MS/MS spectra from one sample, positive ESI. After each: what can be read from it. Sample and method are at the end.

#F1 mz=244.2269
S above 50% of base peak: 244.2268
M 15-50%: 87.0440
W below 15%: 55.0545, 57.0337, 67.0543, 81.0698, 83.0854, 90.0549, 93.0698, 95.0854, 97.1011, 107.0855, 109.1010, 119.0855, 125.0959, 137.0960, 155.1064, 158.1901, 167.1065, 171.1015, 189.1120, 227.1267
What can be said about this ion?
The ion is C14H30NO2+. It comes off at 234 s.
Structure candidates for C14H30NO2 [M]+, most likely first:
- 0.30 3-carboxypropyl-dimethyl-octylazanium, CCCCCCCC[N+](C)(C)CCCC(=O)O
- 0.70 something else
Peaks:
- m/z 55.0545 C4H7+
- m/z 57.0337 C3H5O+
- m/z 67.0543 C5H7+
- m/z 81.0698 C6H9+
- m/z 83.0854 C6H11+
- m/z 87.0440 C4H7O2+
- m/z 90.0549 C3H8NO2+
- m/z 93.0698 C7H9+
- m/z 95.0854 C7H11+
- m/z 97.1011 C7H13+
- m/z 107.0855 C8H11+
- m/z 109.1010 C8H13+
- m/z 119.0855 C9H11+
- m/z 125.0959 C8H13O+
- m/z 158.1901 C10H24N+ (C4H6O2 lost)
- m/z 244.2268 C14H30NO2+ precursor

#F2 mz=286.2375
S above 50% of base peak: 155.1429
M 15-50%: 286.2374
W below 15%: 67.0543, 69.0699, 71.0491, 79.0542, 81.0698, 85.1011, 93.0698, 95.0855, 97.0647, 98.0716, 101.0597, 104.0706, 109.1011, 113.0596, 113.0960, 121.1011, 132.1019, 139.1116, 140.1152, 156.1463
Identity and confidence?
The ion is C16H32NO3+. It comes off at 231 s.
Peaks:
- m/z 71.0491 C4H7O+
- m/z 81.0698 C6H9+
- m/z 95.0855 C7H11+
- m/z 113.0596 C6H9O2+
- m/z 113.0960 C7H13O+
- m/z 132.1019 C6H14NO2+
- m/z 139.1116 C9H15O+
- m/z 155.1429 C10H19O+
- m/z 286.2374 C16H32NO3+ precursor

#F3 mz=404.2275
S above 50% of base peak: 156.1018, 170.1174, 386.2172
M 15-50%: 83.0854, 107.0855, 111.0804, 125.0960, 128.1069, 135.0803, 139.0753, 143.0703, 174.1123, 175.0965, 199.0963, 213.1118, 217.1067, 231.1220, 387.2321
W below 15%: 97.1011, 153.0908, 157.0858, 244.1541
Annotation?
The ion is C19H34NO8+. It comes off at 235 s.
Peaks:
- m/z 83.0854 C6H11+
- m/z 97.1011 C7H13+
- m/z 107.0855 C8H11+
- m/z 111.0804 C7H11O+
- m/z 125.0960 C8H13O+
- m/z 128.1069 C7H14NO+
- m/z 135.0803 C9H11O+
- m/z 139.0753 C8H11O2+
- m/z 143.0703 C7H11O3+
- m/z 153.0908 C9H13O2+
- m/z 156.1018 C8H14NO2+
- m/z 157.0858 C8H13O3+
- m/z 170.1174 C9H16NO2+
- m/z 174.1123 C8H16NO3+
- m/z 175.0965 C8H15O4+
- m/z 199.0963 C10H15O4+
- m/z 213.1118 C11H17O4+
- m/z 217.1067 C10H17O5+
- m/z 231.1220 C11H19O5+
- m/z 244.1541 C12H22NO4+
- m/z 386.2172 C19H32NO7+ (H2O lost)

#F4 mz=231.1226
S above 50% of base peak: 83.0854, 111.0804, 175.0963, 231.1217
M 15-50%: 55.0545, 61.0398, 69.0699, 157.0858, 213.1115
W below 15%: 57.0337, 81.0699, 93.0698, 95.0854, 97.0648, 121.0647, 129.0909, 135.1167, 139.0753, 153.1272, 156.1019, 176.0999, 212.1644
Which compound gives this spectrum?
The ion is C11H19O5+. It comes off at 229 s.
Peaks:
- m/z 55.0545 C4H7+
- m/z 57.0337 C3H5O+
- m/z 69.0699 C5H9+
- m/z 83.0854 C6H11+
- m/z 93.0698 C7H9+
- m/z 95.0854 C7H11+
- m/z 97.0648 C6H9O+
- m/z 111.0804 C7H11O+
- m/z 121.0647 C8H9O+
- m/z 129.0909 C7H13O2+
- m/z 135.1167 C10H15+ (CH4O5 lost)
- m/z 139.0753 C8H11O2+ (C3H8O3 lost)
- m/z 153.1272 C10H17O+ (CH2O4 lost)
- m/z 157.0858 C8H13O3+ (C3H6O2 lost)
- m/z 175.0963 C8H15O4+ (C3H4O lost)
- m/z 213.1115 C11H17O4+ (H2O lost)
- m/z 231.1217 C11H19O5+ precursor

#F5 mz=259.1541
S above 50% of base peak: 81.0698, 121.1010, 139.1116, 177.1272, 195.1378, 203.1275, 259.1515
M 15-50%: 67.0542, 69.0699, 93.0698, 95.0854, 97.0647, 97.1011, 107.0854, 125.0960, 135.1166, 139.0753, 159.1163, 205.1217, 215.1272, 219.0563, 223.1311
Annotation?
The ion is C13H23O5+. This ion alone may not settle the call. It comes off at 230 s.
Peaks:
- m/z 67.0542 C5H7+
- m/z 69.0699 C5H9+
- m/z 81.0698 C6H9+
- m/z 93.0698 C7H9+
- m/z 95.0854 C7H11+
- m/z 97.0647 C6H9O+
- m/z 97.1011 C7H13+
- m/z 107.0854 C8H11+
- m/z 121.1010 C9H13+
- m/z 125.0960 C8H13O+
- m/z 135.1166 C10H15+
- m/z 139.0753 C8H11O2+
- m/z 139.1116 C9H15O+
- m/z 159.1163 C12H15+
- m/z 177.1272 C12H17O+ (CH6O4 lost)
- m/z 195.1378 C12H19O2+ (CH2O2 + H2O lost)
- m/z 203.1275 C10H19O4+ (C3H4O lost)
- m/z 205.1217 C13H17O2+ (3 H2O lost)
- m/z 215.1272 C11H19O4+ (C2H4O lost)
- m/z 259.1515 C13H23O5+ precursor

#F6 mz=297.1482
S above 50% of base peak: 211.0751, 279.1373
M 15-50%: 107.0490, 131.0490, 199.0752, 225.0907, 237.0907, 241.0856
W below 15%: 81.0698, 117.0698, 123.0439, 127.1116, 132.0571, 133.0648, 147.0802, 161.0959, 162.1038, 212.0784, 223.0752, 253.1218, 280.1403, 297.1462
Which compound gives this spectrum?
The ion is C19H21O3+. It comes off at 230 s.
Peaks:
- m/z 81.0698 C6H9+
- m/z 107.0490 C7H7O+
- m/z 117.0698 C9H9+
- m/z 123.0439 C7H7O2+
- m/z 127.1116 C8H15O+
- m/z 131.0490 C9H7O+
- m/z 132.0571 C9H8O+•
- m/z 133.0648 C9H9O+
- m/z 147.0802 C10H11O+
- m/z 161.0959 C11H13O+
- m/z 199.0752 C13H11O2+ (C6H10O lost)
- m/z 211.0751 C14H11O2+ (C5H10O lost)
- m/z 223.0752 C15H11O2+ (C4H10O lost)
- m/z 225.0907 C15H13O2+ (C4H8O lost)
- m/z 237.0907 C16H13O2+ (C3H8O lost)
- m/z 241.0856 C15H13O3+ (C4H8 lost)
- m/z 253.1218 C17H17O2+ (C2H4O lost)
- m/z 279.1373 C19H19O2+ (H2O lost)
- m/z 297.1462 C19H21O3+ precursor

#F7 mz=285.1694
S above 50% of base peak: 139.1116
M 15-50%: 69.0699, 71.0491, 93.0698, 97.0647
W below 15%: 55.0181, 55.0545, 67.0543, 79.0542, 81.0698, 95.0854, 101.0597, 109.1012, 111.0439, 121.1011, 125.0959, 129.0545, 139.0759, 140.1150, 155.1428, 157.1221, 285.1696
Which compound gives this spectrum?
The ion is C15H25O5+. It comes off at 228 s.
Peaks:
- m/z 69.0699 C5H9+
- m/z 71.0491 C4H7O+
- m/z 79.0542 C6H7+
- m/z 81.0698 C6H9+
- m/z 93.0698 C7H9+
- m/z 95.0854 C7H11+
- m/z 97.0647 C6H9O+
- m/z 101.0597 C5H9O2+
- m/z 111.0439 C6H7O2+
- m/z 121.1011 C9H13+
- m/z 139.1116 C9H15O+
- m/z 285.1696 C15H25O5+ precursor

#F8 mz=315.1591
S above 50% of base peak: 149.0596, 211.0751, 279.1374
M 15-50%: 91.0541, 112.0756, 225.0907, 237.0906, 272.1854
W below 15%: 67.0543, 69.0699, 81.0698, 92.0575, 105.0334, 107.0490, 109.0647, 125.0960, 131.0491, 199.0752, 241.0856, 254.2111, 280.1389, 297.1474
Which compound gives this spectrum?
Ion C19H23O4+, likely [M+H]+ of C19H22O4; structure open. It comes off at 231 s.
Structure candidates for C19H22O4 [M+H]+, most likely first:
- 0.19 Oc1ccc2cc1Oc1ccc(cc1)CCC(O)CC(O)CC2
- 0.04 Oc1ccc2cc1Oc1ccc(cc1)C(O)CC(O)CCCC2
- 0.04 Oc1ccc2cc1-c1cc(ccc1O)CCC(O)CC(O)CC2
- 0.73 something else
Peaks:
- m/z 67.0543 C5H7+
- m/z 69.0699 C5H9+
- m/z 81.0698 C6H9+
- m/z 91.0541 C7H7+
- m/z 105.0334 C7H5O+
- m/z 107.0490 C7H7O+
- m/z 109.0647 C7H9O+
- m/z 125.0960 C8H13O+
- m/z 131.0491 C9H7O+
- m/z 149.0596 C9H9O2+
- m/z 199.0752 C13H11O2+
- m/z 211.0751 C14H11O2+
- m/z 225.0907 C15H13O2+ (C4H10O2 lost)
- m/z 237.0906 C16H13O2+ (C3H10O2 lost)
- m/z 241.0856 C15H13O3+ (C4H10O lost)
- m/z 279.1374 C19H19O2+ (2 H2O lost)
- m/z 297.1474 C19H21O3+ (H2O lost)

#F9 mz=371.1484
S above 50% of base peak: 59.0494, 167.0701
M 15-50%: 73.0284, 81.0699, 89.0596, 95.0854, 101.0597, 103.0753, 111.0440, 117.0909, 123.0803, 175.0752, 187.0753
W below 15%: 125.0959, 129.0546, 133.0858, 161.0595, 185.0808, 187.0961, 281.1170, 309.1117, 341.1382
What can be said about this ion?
The ion is C21H23O6+. It comes off at 227 s.
Peaks:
- m/z 59.0494 C3H7O+
- m/z 73.0284 C3H5O2+
- m/z 81.0699 C6H9+
- m/z 95.0854 C7H11+
- m/z 101.0597 C5H9O2+
- m/z 103.0753 C5H11O2+
- m/z 111.0440 C6H7O2+
- m/z 117.0909 C6H13O2+
- m/z 123.0803 C8H11O+
- m/z 125.0959 C8H13O+
- m/z 129.0546 C6H9O3+
- m/z 161.0595 C10H9O2+
- m/z 167.0701 C9H11O3+
- m/z 175.0752 C11H11O2+
- m/z 185.0808 C9H13O4+
- m/z 187.0753 C12H11O2+
- m/z 187.0961 C9H15O4+
- m/z 281.1170 C18H17O3+ (C3H6O3 lost)
- m/z 309.1117 C19H17O4+ (C2H6O2 lost)
- m/z 341.1382 C20H21O5+ (CH2O lost)

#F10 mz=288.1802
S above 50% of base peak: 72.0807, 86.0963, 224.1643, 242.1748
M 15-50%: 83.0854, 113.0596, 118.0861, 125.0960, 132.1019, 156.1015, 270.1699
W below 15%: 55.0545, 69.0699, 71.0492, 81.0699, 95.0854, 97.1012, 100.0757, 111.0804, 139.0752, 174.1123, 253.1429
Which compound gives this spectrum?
Ion C14H26NO5+, likely [M+H]+ of C14H25NO5; structure open. It comes off at 229 s.
Structure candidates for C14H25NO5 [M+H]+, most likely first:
- 0.18 CC(C)C(NC(=O)CCCCCCCC(=O)O)C(=O)O (in silico)
- 0.82 something else
Peaks:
- m/z 55.0545 C4H7+
- m/z 69.0699 C5H9+
- m/z 71.0492 C4H7O+
- m/z 72.0807 C4H10N+
- m/z 81.0699 C6H9+
- m/z 83.0854 C6H11+
- m/z 86.0963 C5H12N+
- m/z 95.0854 C7H11+
- m/z 97.1012 C7H13+
- m/z 100.0757 C5H10NO+
- m/z 111.0804 C7H11O+
- m/z 113.0596 C6H9O2+
- m/z 118.0861 C5H12NO2+
- m/z 125.0960 C8H13O+
- m/z 132.1019 C6H14NO2+
- m/z 139.0752 C8H11O2+
- m/z 156.1015 C8H14NO2+
- m/z 174.1123 C8H16NO3+
- m/z 224.1643 C13H22NO2+ (CH2O2 + H2O lost)
- m/z 242.1748 C13H24NO3+ (CH2O2 lost)
- m/z 253.1429 C14H21O4+ (H2O + NH3 lost)
- m/z 270.1699 C14H24NO4+ (H2O lost)

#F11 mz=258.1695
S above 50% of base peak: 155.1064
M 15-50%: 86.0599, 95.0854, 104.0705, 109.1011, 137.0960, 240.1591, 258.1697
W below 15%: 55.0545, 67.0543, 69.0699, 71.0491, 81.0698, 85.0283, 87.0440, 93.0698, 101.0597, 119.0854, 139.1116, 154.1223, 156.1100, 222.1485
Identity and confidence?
Ion C13H24NO4+, likely [M+H]+ of C13H23NO4; structure open. It comes off at 232 s.
Peaks:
- m/z 55.0545 C4H7+
- m/z 67.0543 C5H7+
- m/z 69.0699 C5H9+
- m/z 71.0491 C4H7O+
- m/z 81.0698 C6H9+
- m/z 85.0283 C4H5O2+
- m/z 86.0599 C4H8NO+
- m/z 87.0440 C4H7O2+
- m/z 93.0698 C7H9+
- m/z 95.0854 C7H11+
- m/z 101.0597 C5H9O2+
- m/z 104.0705 C4H10NO2+
- m/z 109.1011 C8H13+
- m/z 119.0854 C9H11+
- m/z 137.0960 C9H13O+
- m/z 139.1116 C9H15O+
- m/z 154.1223 C9H16NO+
- m/z 155.1064 C9H15O2+
- m/z 222.1485 C13H20NO2+ (2 H2O lost)
- m/z 240.1591 C13H22NO3+ (H2O lost)
- m/z 258.1697 C13H24NO4+ precursor

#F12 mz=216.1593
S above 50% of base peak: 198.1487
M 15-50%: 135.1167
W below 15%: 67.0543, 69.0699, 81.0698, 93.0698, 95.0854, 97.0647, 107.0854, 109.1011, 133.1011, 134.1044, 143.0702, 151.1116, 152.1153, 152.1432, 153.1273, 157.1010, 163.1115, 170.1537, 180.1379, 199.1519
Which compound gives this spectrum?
Ion C11H22NO3+, likely [M+H]+ of C11H21NO3; structure open. It comes off at 227 s.
Structure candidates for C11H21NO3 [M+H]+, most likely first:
- 0.19 11-amino-11-oxoundecanoic acid, NC(=O)CCCCCCCCCC(=O)O (in silico)
- 0.03 11-amino-2-oxoundecanoic acid, NCCCCCCCCCC(=O)C(=O)O
- 0.78 something else
Peaks:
- m/z 69.0699 C5H9+
- m/z 81.0698 C6H9+
- m/z 97.0647 C6H9O+
- m/z 107.0854 C8H11+
- m/z 133.1011 C10H13+ (CH9NO3 lost)
- m/z 135.1167 C10H15+ (CH7NO3 lost)
- m/z 143.0702 C7H11O3+ (C4H11N lost)
- m/z 151.1116 C10H15O+ (CH7NO2 lost)
- m/z 152.1432 C10H18N+ (CH2O2 + H2O lost)
- m/z 153.1273 C10H17O+ (CH5NO2 lost)
- m/z 170.1537 C10H20NO+ (CH2O2 lost)
- m/z 198.1487 C11H20NO2+ (H2O lost)

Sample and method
Source given for the study: built environment
Acquired on: Q Exactive
This injection: method: C18 positive ESI Q Exactive Plus; material: metal surface swab; surface location: stair_handrail; extract: 50% ethanol; setting: office building
Dataset: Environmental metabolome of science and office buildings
Tags: built environment
